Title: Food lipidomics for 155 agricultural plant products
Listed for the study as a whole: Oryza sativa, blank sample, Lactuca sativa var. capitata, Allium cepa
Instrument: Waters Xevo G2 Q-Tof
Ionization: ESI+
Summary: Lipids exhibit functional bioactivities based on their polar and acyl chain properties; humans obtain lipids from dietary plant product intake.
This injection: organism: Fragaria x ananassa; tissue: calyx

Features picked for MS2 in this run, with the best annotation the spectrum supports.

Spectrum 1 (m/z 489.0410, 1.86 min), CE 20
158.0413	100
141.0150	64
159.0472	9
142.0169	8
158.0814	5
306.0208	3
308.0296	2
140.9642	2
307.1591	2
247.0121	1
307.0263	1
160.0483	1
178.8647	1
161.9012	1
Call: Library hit: Flufenoxuron; C21H11ClF6N2O3; [M+H]+; c1cc(NC(=O)NC(=O)c2c(F)cccc2F)c(F)cc1Oc1ccc(C(F)(F)F)cc1Cl. Isomers are not excluded.

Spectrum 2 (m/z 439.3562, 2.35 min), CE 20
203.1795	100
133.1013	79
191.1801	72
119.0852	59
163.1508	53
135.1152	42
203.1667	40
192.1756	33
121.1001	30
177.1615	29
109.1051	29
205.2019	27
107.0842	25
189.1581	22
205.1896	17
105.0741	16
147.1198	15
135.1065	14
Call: The ion is C30H47O2+. Class: Prenol lipids.
Fragment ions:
- 203.1795 C15H23+
- 191.1801 C14H23+
- 135.1152 C10H15+
- 133.1013 C10H13+
- 121.1001 C9H13+
- 119.0852 C9H11+
- 107.0842 C8H11+

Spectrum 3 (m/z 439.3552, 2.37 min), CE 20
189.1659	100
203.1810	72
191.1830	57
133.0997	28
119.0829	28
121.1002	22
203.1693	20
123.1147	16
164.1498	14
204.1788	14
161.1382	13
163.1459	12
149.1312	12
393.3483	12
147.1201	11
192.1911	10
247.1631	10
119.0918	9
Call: The ion is C30H47O2+. Class: Prenol lipids.
Fragment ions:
- 393.3483 C29H45+
- 203.1810 C15H23+
- 189.1659 C14H21+
- 149.1312 C11H17+
- 133.0997 C10H13+
- 121.1002 C9H13+
Chance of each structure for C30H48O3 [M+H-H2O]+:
- 0.08 Dulcioic acid, CC1C(C(=O)O)CCC2(C)CCC3(C)C(=CCC4C5(C)CCC(O)C(C)(C)C5CCC43C)C12
- 0.06 Ursolic acid (Malol), CC1CC(C(=O)O)C2CCC3(C)C(=CCC4C5(C)CCC(O)C(C)(C)C5CCC43C)C2C1C
- 0.03 Oleanolic Acid (Caryophyllin), CC1(C)CC(C(=O)O)C2CCC3(C)C(=CCC4C5(C)CCC(O)C(C)(C)C5CCC43C)C2C1
- 0.03 CC1CCC2(C)CCC3(C(=O)O)C(=CCC4C5(C)CCC(O)C(C)(C)C5CCC43C)C2C1C
- 0.03 Maprounic acid b805169k075, CC1CCC2(C)CCC3(C)C(=CCC4C5(C)CCC(O)C(C)(C)C5CCC43C)C2C1C(=O)O
- 0.77 something else

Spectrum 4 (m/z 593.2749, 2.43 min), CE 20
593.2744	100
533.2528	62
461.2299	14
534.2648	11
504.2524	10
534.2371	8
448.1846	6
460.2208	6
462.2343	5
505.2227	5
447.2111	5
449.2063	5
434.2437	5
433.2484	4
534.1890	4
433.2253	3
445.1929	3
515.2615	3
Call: Not annotated.

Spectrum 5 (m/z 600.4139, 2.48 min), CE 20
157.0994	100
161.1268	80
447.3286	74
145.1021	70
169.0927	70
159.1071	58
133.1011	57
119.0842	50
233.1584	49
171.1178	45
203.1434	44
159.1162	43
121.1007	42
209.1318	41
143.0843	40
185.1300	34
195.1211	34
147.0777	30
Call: Unknown.

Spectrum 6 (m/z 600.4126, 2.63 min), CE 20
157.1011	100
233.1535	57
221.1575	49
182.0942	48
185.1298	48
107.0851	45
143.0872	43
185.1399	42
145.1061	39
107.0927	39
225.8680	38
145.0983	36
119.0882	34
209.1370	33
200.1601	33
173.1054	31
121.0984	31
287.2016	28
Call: No confident match or formula.

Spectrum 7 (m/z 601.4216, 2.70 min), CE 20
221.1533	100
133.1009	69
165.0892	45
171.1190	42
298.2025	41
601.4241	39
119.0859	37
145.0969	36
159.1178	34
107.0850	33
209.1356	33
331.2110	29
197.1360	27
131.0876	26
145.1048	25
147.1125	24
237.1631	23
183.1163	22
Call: The ion is C40H57O4+.
Fragment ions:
- 601.4241 C40H57O4+ precursor
- 237.1631 C18H21+
- 221.1533 C14H21O2+
- 183.1163 C14H15+
- 165.0892 C10H13O2+
- 159.1178 C12H15+
- 133.1009 C10H13+
- 119.0859 C9H11+
- 107.0850 C8H11+

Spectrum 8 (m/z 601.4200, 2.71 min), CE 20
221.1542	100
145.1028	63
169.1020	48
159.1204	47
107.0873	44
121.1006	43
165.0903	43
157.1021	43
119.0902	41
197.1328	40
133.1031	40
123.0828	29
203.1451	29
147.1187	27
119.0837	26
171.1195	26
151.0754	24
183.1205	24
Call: The ion is C40H57O4+. Class: Prenol lipids.
Fragment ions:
- 221.1542 C14H21O2+
- 203.1451 C14H19O+
- 197.1328 C15H17+
- 169.1020 C13H13+
- 165.0903 C10H13O2+
- 157.1021 C12H13+
- 151.0754 C9H11O2+
- 145.1028 C11H13+
- 121.1006 C9H13+
- 119.0837 C9H11+
- 107.0873 C8H11+

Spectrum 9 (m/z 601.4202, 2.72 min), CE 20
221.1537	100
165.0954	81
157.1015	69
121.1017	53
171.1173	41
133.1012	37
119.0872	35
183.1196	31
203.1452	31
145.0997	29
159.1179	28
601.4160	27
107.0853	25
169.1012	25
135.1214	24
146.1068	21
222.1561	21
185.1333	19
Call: The ion is C40H57O4+. Class: Prenol lipids.
Fragment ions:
- 221.1537 C14H21O2+
- 203.1452 C14H19O+
- 185.1333 C14H17+
- 171.1173 C13H15+
- 169.1012 C13H13+
- 159.1179 C12H15+
- 157.1015 C12H13+
- 145.0997 C11H13+
- 133.1012 C10H13+
- 121.1017 C9H13+
- 119.0872 C9H11+
- 107.0853 C8H11+
Chance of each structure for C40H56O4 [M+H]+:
- 0.18 9'-cis-neoxanthin, CC(C=C=C1C(C)(C)CC(O)CC1(C)O)=CC=CC(C)=CC=CC=C(C)C=CC=C(C)C=CC12OC1(C)CC(O)CC2(C)C
- 0.82 something else

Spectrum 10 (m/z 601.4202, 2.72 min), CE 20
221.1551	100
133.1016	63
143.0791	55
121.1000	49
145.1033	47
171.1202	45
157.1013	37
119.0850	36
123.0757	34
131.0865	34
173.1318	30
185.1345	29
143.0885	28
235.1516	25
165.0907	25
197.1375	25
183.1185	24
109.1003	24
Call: The ion is C40H57O4+.
Fragment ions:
- 221.1551 C14H21O2+
- 185.1345 C14H17+
- 183.1185 C14H15+
- 173.1318 C13H17+
- 165.0907 C10H13O2+
- 157.1013 C12H13+
- 133.1016 C10H13+
- 131.0865 C10H11+
- 121.1000 C9H13+
- 119.0850 C9H11+
- 109.1003 C8H13+

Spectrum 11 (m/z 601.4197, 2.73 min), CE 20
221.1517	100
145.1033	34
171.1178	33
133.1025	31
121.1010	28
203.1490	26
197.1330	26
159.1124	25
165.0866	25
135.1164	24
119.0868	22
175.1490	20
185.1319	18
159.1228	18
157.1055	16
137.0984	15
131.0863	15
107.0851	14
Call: The ion is C40H57O4+. Class: Prenol lipids.
Fragment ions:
- 221.1517 C14H21O2+
- 197.1330 C15H17+
- 185.1319 C14H17+
- 175.1490 C13H19+
- 171.1178 C13H15+
- 135.1164 C10H15+
- 133.1025 C10H13+
- 131.0863 C10H11+
- 121.1010 C9H13+
- 119.0868 C9H11+
- 107.0851 C8H11+

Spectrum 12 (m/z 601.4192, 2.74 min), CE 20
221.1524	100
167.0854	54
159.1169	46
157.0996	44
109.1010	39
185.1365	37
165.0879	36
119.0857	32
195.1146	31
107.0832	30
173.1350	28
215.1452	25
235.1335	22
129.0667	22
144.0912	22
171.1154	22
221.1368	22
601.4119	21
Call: The ion is C40H57O4+. Class: Prenol lipids.
Fragment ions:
- 235.1335 C14H19O3+
- 221.1524 C14H21O2+
- 215.1452 C15H19O+
- 171.1154 C13H15+
- 167.0854 C13H11+
- 159.1169 C12H15+
- 157.0996 C12H13+
- 119.0857 C9H11+
- 109.1010 C8H13+

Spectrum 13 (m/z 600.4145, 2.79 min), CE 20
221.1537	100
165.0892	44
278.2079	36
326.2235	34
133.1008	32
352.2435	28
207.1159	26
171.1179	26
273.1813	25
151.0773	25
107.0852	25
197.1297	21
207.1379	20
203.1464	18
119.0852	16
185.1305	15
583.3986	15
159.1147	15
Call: No confident match or formula.

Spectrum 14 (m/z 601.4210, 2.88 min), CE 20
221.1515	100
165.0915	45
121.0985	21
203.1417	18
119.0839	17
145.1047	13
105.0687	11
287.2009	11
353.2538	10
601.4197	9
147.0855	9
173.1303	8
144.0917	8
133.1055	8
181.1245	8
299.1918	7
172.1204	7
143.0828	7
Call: The ion is C40H57O4+. Class: Prenol lipids.
Fragment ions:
- 601.4197 C40H57O4+ precursor
- 287.2009 C19H27O2+
- 221.1515 C14H21O2+
- 203.1417 C14H19O+
- 165.0915 C10H13O2+
- 119.0839 C9H11+
- 105.0687 C8H9+

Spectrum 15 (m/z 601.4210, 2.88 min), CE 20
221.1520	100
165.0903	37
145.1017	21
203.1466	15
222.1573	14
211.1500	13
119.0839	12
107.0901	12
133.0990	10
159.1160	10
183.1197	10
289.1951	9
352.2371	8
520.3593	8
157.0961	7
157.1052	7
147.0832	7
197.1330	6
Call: The ion is C40H57O4+.
Fragment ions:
- 289.1951 C22H25+
- 221.1520 C14H21O2+
- 211.1500 C16H19+
- 197.1330 C15H17+
- 165.0903 C10H13O2+
- 159.1160 C12H15+
- 145.1017 C11H13+
- 119.0839 C9H11+

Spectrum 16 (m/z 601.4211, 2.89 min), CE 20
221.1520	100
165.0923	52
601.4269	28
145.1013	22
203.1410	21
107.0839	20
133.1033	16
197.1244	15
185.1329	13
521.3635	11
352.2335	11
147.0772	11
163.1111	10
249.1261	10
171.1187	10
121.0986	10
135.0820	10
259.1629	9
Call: The ion is C40H57O4+. Class: Prenol lipids.
Fragment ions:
- 601.4269 C40H57O4+ precursor
- 521.3635 C34H49O4+
- 249.1261 C18H17O+
- 221.1520 C14H21O2+
- 203.1410 C14H19O+
- 185.1329 C14H17+
- 171.1187 C13H15+
- 165.0923 C10H13O2+
- 163.1111 C11H15O+
- 145.1013 C11H13+
- 135.0820 C9H11O+
- 107.0839 C8H11+

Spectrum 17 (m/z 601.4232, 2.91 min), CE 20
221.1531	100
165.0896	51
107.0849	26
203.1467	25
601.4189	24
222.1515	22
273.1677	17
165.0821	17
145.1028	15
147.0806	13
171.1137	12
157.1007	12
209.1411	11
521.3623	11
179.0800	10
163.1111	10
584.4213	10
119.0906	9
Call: The ion is C40H57O4+.
Fragment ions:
- 601.4189 C40H57O4+ precursor
- 521.3623 C34H49O4+
- 221.1531 C14H21O2+
- 165.0896 C10H13O2+
- 163.1111 C11H15O+
- 157.1007 C12H13+
- 147.0806 C10H11O+
- 145.1028 C11H13+
- 107.0849 C8H11+

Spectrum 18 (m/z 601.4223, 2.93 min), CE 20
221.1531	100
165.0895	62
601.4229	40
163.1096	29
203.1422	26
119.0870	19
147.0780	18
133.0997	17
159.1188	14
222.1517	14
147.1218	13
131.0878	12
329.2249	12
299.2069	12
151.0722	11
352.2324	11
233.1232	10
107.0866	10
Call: The ion is C40H57O4+. Class: Prenol lipids.
Fragment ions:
- 601.4229 C40H57O4+ precursor
- 329.2249 C25H29+
- 221.1531 C14H21O2+
- 203.1422 C14H19O+
- 165.0895 C10H13O2+
- 133.0997 C10H13+
- 119.0870 C9H11+
- 107.0866 C8H11+

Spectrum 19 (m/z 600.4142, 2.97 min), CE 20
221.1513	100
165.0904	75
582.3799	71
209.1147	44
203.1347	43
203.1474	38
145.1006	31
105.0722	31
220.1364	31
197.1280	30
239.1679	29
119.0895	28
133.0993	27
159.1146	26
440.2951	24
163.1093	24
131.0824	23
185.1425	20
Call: No annotation.

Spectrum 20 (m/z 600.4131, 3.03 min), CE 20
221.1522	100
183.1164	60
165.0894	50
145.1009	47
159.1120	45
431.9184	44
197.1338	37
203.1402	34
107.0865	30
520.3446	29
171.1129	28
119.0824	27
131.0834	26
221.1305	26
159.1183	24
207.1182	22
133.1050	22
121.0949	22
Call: Unknown.

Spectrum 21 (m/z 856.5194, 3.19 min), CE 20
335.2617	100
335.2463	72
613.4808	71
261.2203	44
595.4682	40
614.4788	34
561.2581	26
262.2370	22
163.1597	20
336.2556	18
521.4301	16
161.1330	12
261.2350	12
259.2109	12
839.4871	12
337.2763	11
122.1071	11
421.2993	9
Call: Level 4: C45H78NO12S+.
Fragment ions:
- 595.4682 C39H63O4+
- 262.2370 C14H32NO3+
- 261.2203 C18H29O+
- 259.2109 C15H31OS+
- 161.1330 C12H17+

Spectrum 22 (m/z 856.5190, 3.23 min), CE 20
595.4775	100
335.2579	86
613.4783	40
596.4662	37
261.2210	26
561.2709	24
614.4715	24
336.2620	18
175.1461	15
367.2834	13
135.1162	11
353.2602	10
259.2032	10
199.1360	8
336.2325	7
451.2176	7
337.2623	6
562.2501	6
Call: Precursor ion composition C45H78NO12S+; no structure assigned.
Fragment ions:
- 561.2709 C27H45O10S+
- 367.2834 C22H39O4+
- 261.2210 C18H29O+
- 259.2032 C18H27O+
- 135.1162 C10H15+

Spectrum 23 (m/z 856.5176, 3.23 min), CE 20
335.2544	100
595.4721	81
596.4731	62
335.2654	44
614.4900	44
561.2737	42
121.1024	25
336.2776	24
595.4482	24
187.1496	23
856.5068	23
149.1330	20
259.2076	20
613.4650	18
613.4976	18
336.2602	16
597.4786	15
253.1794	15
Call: Formula only (level 4): ion C45H78NO12S+; adduct uncertain.
Fragment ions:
- 561.2737 C27H45O10S+
- 336.2776 C17H38NO5+
- 335.2544 C21H35O3+
- 253.1794 C15H25O3+
- 149.1330 C11H17+
- 121.1024 C9H13+

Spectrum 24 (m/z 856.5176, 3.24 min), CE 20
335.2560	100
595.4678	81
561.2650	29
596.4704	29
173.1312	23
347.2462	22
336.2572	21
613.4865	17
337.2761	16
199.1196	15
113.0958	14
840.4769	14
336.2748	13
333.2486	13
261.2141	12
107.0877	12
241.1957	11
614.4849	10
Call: The ion is best explained as C45H78NO12S+.
Fragment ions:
- 614.4849 C35H68NO5S+
- 595.4678 C39H63O4+
- 335.2560 C21H35O3+
- 241.1957 C18H25+
- 173.1312 C13H17+
- 113.0958 C7H13O+

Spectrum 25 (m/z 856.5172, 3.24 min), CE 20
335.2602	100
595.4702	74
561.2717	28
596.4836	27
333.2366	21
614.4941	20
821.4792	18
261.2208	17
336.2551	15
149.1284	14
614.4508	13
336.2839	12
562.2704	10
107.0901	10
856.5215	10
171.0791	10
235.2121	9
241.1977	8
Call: The ion is best explained as C45H78NO12S+.
Fragment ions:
- 856.5215 C45H78NO12S+ precursor
- 821.4792 C45H73O11S+
- 562.2704 C26H44NO10S+
- 561.2717 C27H45O10S+
- 261.2208 C18H29O+
- 171.0791 C12H11O+

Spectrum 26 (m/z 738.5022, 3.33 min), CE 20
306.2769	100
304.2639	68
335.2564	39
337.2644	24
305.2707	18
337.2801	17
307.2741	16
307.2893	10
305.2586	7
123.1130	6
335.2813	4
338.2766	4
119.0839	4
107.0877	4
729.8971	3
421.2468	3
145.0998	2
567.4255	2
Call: The ion is C41H73NO8P+. Class: Glycerophospholipids.
Fragment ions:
- 335.2813 C18H39O5+
- 335.2564 C21H35O3+
- 306.2769 C20H36NO+
- 305.2707 C17H37O4+
- 304.2639 C20H34NO+

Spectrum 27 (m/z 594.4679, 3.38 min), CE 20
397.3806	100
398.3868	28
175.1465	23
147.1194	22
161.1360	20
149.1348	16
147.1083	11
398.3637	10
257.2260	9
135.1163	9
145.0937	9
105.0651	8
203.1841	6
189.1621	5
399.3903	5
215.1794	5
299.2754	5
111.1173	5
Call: C35H64NO6+; most likely C35H60O6 as [M+NH4]+. No structure assigned. Class: Steroids and steroid derivatives.
Fragment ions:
- 398.3637 C24H48NO3+
- 397.3806 C29H49+
- 299.2754 C22H35+
- 257.2260 C19H29+
- 215.1794 C16H23+
- 189.1621 C14H21+
- 175.1465 C13H19+
- 135.1163 C10H15+
- 111.1173 C8H15+
Chance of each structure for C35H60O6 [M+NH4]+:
- 0.26 Daucosterol, CCC(CCC(C)C1CCC2C3CC=C4CC(OC5OC(CO)C(O)C(O)C5O)CCC4(C)C3CCC12C)C(C)C
- 0.04 CCC(CCC(C)C1CCC2C3CC=C4C(OC5OC(CO)C(O)C(O)C5O)CCCC4(C)C3CCC12C)C(C)C
- 0.70 something else

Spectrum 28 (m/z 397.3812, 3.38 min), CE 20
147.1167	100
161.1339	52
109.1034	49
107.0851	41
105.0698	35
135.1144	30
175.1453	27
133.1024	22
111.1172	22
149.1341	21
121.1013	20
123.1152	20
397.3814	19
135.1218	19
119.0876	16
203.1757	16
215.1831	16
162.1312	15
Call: The ion is C29H49+. Possibly formed in the source.
Fragment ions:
- 397.3814 C29H49+ precursor
- 161.1339 C12H17+
- 149.1341 C11H17+
- 147.1167 C11H15+
- 133.1024 C10H13+
- 123.1152 C9H15+
- 121.1013 C9H13+
- 111.1172 C8H15+
- 107.0851 C8H11+
- 105.0698 C8H9+

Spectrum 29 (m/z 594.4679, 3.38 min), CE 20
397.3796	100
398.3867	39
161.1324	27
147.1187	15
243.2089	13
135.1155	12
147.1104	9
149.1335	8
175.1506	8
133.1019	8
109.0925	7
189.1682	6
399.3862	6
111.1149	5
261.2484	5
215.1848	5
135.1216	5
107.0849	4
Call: C35H64NO6+; most likely C35H60O6 as [M+NH4]+. No structure assigned.
Fragment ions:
- 397.3796 C29H49+
- 243.2089 C18H27+
- 161.1324 C12H17+
- 149.1335 C11H17+
- 135.1155 C10H15+
- 133.1019 C10H13+
- 107.0849 C8H11+
